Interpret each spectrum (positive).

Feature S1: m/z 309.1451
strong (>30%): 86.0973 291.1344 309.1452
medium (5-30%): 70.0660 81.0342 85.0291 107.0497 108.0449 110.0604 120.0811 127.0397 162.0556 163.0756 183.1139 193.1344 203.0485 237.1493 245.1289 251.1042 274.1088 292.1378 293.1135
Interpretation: The ion is C15H21N2O5+. Likely class: Carboxylic acids and derivatives. Confidence 0.99. Elutes at 4.6 min.

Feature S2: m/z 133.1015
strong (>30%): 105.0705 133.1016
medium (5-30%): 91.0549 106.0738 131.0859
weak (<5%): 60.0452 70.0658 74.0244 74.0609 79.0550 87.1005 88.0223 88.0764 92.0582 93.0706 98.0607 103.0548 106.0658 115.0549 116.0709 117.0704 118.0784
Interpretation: The ion is C10H13+. Confidence 1.00. Elutes at 4.6 min.

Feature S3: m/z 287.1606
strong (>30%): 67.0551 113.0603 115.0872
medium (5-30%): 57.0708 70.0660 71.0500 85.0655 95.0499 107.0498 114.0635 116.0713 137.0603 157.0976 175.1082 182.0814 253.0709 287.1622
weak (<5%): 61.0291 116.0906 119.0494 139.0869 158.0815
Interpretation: C13H23N2O5+; most likely C13H22N2O5 as [M+H]+. No structure assigned. Likely class: Carboxylic acids and derivatives. Confidence 1.00. Elutes at 4.7 min.
Structure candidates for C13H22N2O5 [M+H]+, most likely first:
CC(=O)NC(CCCNC(=O)C=C(C)CCO)C(=O)O (in silico) 0.07
CC(=O)NC(C=O)CCCN(O)C(=O)C=C(C)CCO (in silico) 0.03
other 0.90

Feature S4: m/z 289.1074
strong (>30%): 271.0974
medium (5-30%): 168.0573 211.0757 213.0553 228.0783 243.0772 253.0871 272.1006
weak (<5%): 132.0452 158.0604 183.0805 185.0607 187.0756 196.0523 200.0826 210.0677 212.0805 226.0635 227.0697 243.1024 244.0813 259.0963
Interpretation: C16H17O5+; most likely C16H16O5 as [M+H]+. No structure assigned. Confidence 0.95. Elutes at 4.8 min.

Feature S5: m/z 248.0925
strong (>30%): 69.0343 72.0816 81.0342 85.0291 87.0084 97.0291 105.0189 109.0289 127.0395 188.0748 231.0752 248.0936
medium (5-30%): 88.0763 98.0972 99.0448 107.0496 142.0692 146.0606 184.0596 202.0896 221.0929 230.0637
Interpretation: The ion is best explained as C13H14NO4+. Elutes at 4.6 min.

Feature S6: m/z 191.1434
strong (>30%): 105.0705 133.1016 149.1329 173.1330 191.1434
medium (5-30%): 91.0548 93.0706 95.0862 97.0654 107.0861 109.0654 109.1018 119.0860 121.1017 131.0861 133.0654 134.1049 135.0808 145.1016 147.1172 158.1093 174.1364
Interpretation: The ion is C13H19O+. Confidence 1.00. Elutes at 4.6 min.

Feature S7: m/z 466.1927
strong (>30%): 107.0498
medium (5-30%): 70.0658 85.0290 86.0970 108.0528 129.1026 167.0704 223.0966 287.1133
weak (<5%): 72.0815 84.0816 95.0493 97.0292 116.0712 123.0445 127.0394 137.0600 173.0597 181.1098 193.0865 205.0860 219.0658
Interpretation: C19H32NO12+; most likely C19H28O12 as [M+NH4]+. No structure assigned. Confidence 0.99. Elutes at 4.6 min.

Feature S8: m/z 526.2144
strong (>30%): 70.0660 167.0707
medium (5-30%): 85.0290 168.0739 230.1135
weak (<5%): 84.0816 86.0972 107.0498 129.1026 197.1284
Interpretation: The ion is C21H36NO14+. Confidence 1.00. Elutes at 4.6 min.

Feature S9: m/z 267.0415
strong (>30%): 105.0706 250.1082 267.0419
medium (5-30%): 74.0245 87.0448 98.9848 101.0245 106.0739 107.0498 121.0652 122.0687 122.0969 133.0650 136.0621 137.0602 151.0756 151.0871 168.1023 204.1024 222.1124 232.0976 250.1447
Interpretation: C9H12N2NaO4S+; most likely C9H12N2O4S as [M+Na]+. No structure assigned. This ion alone may not settle the call. Confidence 0.91. Elutes at 4.7 min.

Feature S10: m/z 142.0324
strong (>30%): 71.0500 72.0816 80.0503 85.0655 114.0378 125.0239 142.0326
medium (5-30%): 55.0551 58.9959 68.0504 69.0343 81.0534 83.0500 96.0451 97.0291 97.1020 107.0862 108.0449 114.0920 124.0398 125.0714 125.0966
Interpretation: The ion is C6H8NOS+. Confidence 0.95. Elutes at 4.7 min.

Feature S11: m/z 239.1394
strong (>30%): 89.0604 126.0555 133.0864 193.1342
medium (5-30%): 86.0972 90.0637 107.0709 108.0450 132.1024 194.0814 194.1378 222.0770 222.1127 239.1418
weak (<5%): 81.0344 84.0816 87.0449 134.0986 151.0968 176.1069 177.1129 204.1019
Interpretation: The ion is C12H19N2O3+. Likely class: Carboxylic acids and derivatives. Confidence 0.99. Elutes at 4.7 min.

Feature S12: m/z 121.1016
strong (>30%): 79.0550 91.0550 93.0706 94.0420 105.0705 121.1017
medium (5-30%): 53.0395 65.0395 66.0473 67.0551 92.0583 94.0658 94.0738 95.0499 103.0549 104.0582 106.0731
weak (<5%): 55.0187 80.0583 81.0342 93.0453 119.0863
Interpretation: The ion is C9H13+. Confidence 0.96. Elutes at 4.7 min.

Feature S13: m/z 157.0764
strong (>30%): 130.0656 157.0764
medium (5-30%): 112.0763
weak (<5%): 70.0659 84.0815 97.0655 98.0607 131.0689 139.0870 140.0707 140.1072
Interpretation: C10H9N2+; most likely C10H8N2 as [M+H]+. No structure assigned. Confidence 0.97. Elutes at 4.7 min.

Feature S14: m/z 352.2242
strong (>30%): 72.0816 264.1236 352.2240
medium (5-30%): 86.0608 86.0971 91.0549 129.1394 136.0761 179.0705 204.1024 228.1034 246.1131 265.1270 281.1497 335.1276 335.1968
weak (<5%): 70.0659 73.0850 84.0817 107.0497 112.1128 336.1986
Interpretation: C18H30N3O4+; most likely C18H29N3O4 as [M+H]+. No structure assigned. Confidence 0.99. Elutes at 4.6 min.

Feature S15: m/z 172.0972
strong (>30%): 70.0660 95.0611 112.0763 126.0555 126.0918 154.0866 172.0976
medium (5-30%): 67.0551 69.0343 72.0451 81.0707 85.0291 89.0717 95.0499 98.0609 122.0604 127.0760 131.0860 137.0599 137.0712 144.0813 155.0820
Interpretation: The ion is C8H14NO3+. Confidence 0.99. Elutes at 4.8 min.

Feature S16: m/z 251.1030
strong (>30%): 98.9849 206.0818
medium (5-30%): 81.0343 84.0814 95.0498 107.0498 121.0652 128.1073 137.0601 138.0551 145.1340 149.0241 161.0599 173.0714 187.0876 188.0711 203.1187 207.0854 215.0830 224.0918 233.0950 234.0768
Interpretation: The ion is C12H15N2O4+. Confidence 0.97. Elutes at 4.7 min.

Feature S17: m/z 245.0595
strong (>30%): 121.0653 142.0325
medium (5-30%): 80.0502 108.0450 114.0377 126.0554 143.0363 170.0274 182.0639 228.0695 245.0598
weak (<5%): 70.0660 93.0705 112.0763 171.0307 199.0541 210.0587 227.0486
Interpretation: C9H13N2O4S+; most likely C9H12N2O4S as [M+H]+. No structure assigned. Confidence 0.92. Elutes at 4.6 min.
Structure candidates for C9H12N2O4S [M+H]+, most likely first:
O=C(O)CNC(=O)C1CSC2CCC(=O)N21 (in silico) 0.10
O=C(O)CNC(=O)C12CCC(=O)N1CCS2 (in silico) 0.05
other 0.85

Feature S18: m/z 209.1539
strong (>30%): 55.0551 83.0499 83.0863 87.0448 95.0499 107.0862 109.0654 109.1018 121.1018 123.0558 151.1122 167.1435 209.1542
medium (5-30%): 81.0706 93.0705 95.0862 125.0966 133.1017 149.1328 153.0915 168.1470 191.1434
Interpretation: The ion is C13H21O2+. Confidence 1.00. Elutes at 4.6 min.

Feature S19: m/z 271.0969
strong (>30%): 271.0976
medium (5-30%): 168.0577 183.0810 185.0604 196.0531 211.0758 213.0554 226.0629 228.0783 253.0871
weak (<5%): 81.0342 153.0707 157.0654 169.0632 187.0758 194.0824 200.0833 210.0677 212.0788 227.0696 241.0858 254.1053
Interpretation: Formula only (level 4): ion C16H15O4+; adduct uncertain. Elutes at 4.8 min.

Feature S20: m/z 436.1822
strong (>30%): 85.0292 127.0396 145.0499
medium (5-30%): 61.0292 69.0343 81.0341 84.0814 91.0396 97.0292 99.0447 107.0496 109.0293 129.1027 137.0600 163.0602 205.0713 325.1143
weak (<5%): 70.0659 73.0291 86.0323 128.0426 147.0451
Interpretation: The ion is C18H30NO11+. Confidence 1.00. Elutes at 4.6 min.

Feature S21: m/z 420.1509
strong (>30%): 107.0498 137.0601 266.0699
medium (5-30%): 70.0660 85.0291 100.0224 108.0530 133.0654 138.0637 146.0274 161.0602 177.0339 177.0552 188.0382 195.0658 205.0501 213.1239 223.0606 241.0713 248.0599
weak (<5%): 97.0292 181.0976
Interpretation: C17H26NO11+; most likely C17H22O11 as [M+NH4]+. No structure assigned. Confidence 1.00. Elutes at 4.7 min.

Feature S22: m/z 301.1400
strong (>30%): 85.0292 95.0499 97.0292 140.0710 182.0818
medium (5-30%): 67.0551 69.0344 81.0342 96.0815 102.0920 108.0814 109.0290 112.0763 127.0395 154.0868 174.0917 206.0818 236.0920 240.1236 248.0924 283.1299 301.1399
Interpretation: C13H21N2O6+; most likely C13H17NO6 as [M+NH4]+. No structure assigned. Confidence 0.85. Elutes at 4.8 min.

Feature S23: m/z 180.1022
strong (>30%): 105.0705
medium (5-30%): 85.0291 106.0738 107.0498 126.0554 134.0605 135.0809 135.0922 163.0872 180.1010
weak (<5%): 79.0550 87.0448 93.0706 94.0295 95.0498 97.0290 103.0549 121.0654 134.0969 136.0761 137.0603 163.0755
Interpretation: The ion is C10H14NO2+. Confidence 1.00. Elutes at 4.7 min.

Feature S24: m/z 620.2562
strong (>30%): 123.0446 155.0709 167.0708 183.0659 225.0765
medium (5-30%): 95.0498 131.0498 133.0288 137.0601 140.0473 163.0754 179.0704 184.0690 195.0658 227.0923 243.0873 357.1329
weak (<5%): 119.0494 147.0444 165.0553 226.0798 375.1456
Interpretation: C27H42NO15+; most likely C27H38O15 as [M+NH4]+. No structure assigned. Confidence 0.99. Elutes at 4.8 min.
Structure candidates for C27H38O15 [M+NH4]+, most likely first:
COc1cc(C(O)C(CO)Oc2c(OC)cc(C(O)C(O)CO)cc2OC)ccc1OC1OC(CO)C(O)C(O)C1O (in silico) 0.09
COc1cc(C(OC2OC(CO)C(O)C(O)C2O)C(CO)Oc2c(OC)cc(C(O)C(O)CO)cc2OC)ccc1O (in silico) 0.05
other 0.86

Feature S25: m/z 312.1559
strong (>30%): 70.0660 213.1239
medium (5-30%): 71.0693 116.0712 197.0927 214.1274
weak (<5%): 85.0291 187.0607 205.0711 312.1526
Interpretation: C14H22N3O5+; most likely C14H21N3O5 as [M+H]+. No structure assigned. Likely class: Polypeptides. Confidence 0.99. Elutes at 4.6 min.
Structure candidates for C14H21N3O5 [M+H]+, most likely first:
CC(=O)NCC(=O)N1CCCC1C(=O)N1CCCC1C(=O)O (in silico) 0.20
other 0.80

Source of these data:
Species: Cyrtopodium glutiniferum
Acquired on: Q Exactive Plus
Preparation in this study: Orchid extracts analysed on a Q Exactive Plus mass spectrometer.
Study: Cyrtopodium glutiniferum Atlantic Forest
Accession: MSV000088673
